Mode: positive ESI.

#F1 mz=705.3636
171.0732|22% / 173.0881|26% / 182.1245|27% /
183.1085|40% C4H15N4O4+ / 189.1186|16% / 200.1354|100% /
210.1197|20% / 228.1297|65% C5H18N5O5+ / 272.1181|27% /
290.1621|16% / 311.1646|31% / 312.1495|60% /
329.1754|47% / 343.1534|22% / 361.1641|16% /
363.1581|18% / 381.1691|22% / 398.1959|23% /
464.2019|18% / 478.2423|24% / 481.2311|18% /
482.2153|28% / 499.2416|30% / 570.2758|22% /
588.2851|27% / 687.3506|32% C35H44FN10O4+ (H2O lost) / 688.3545|19% /
705.3633|70% C35H46FN10O5+ (precursor)
Call: Formula only (level 4): C35H45FN10O5, [M+H]+. Observed at 2.3 min.

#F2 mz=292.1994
119.0467|11% C6H5N3+• / 136.0765|4% / 147.0423|100% C7H5N3O+• /
148.0449|11% / 204.1006|32% C12H14NO2+ (C4H12N2 lost) / 205.0999|5% /
275.1764|3%
Call: C16H26N3O2+; most likely C16H25N3O2 as [M+H]+. No structure assigned. Observed at 3.3 min.
Possible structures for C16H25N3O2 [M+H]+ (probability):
18% p-Coumaroyl spermidine, NCCCNCCCCNC(=O)C=Cc1ccc(O)cc1
16% NCCCCNCCCNC(=O)C=Cc1ccc(O)cc1 (in silico)
66% something else

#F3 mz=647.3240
70.0648|5% C4H8N+ / 86.0948|4% / 136.0730|3% /
157.0971|23% C7H13N2O2+ / 158.0973|4% / 159.0890|4% /
170.0902|4% / 183.1483|100% C10H19N2O+ / 184.1525|14% /
188.0715|16% C11H10NO2+ / 205.0986|49% / 206.0997|4% /
211.1432|68% C11H19N2O2+ / 212.1456|13% / 229.1523|3% /
233.0922|14% C12H13N2O3+ / 279.1346|4% / 312.1925|4% /
318.1815|29% C17H24N3O3+ / 319.1849|5% / 320.1841|3% /
330.1483|12% / 342.1835|4% / 415.2336|90% /
416.2336|23% / 417.2366|5% / 546.2662|4% /
615.9758|3%
Call: C31H47N6O7S+; most likely C31H46N6O7S as [M+H]+. No structure assigned. Observed at 3.9 min.

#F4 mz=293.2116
81.0711|6% C6H9+ / 95.0491|8% C6H7O+ (C12H22O2 lost) / 95.0862|14% C7H11+ (C11H18O3 lost) /
97.0637|7% C6H9O+ (C12H20O2 lost) / 105.0716|10% / 109.0648|10% C7H9O+ (C11H20O2 lost) /
109.1027|8% / 119.0850|7% C9H11+ (C9H18O3 lost) / 121.0648|8% C8H9O+ (C10H20O2 lost) /
121.1005|6% C9H13+ (C9H16O3 lost) / 123.0796|8% C8H11O+ (C10H18O2 lost) / 123.1169|21% C9H15+ (C9H14O3 lost) /
135.1171|5% C10H15+ (C8H14O3 lost) / 149.0976|6% / 151.1116|72% C10H15O+ (C8H14O2 lost) /
152.1148|5% / 161.1341|8% / 163.1449|6% /
165.1266|11% C11H17O+ (C7H12O2 lost) / 177.1666|7% / 179.1430|17% C12H19O+ (C6H10O2 lost) /
193.1576|21% C13H21O+ (C5H8O2 lost) / 207.1724|5% / 231.2099|13% C17H27+ (CH2O3 lost) /
241.1972|6% / 249.2227|24% C17H29O+ (CO2 lost) / 277.2169|6% /
293.2122|100% C18H29O3+ (precursor)
Call: Composition C18H29O3+; not identified further. Observed at 6.3 min.

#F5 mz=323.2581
81.0685|9% / 95.0869|12% / 97.0653|7% C6H9O+ /
105.0698|12% C8H9+ / 107.0860|10% C8H11+ / 109.0631|7% /
121.1009|24% C9H13+ / 123.0791|19% / 123.1170|41% C9H15+ /
137.1329|8% C10H17+ (C10H18O3 lost) / 147.1136|14% / 161.1342|11% /
163.1437|11% / 165.1276|15% C11H17O+ (C9H18O2 lost) / 171.1214|8% /
177.1656|13% / 179.1428|56% C12H19O+ (C8H16O2 lost) / 180.1451|10% /
193.1612|41% / 194.1613|13% / 207.1736|15% C14H23O+ (C6H12O2 lost) /
231.2094|21% C17H27+ (C3H8O3 lost) / 232.2136|9% / 241.1968|21% C18H25+ (C2H10O3 lost) /
249.2216|100% C17H29O+ (C3H6O2 lost) / 250.2244|12% / 259.2050|11% C18H27O+ (C2H8O2 lost) /
277.2171|49% C18H29O2+ (C2H6O lost)
Call: Composition C20H35O3+; not identified further. Possibly formed in the source. Observed at 7.6 min.

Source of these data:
Organism: Mus musculus
MS platform: impact
Sample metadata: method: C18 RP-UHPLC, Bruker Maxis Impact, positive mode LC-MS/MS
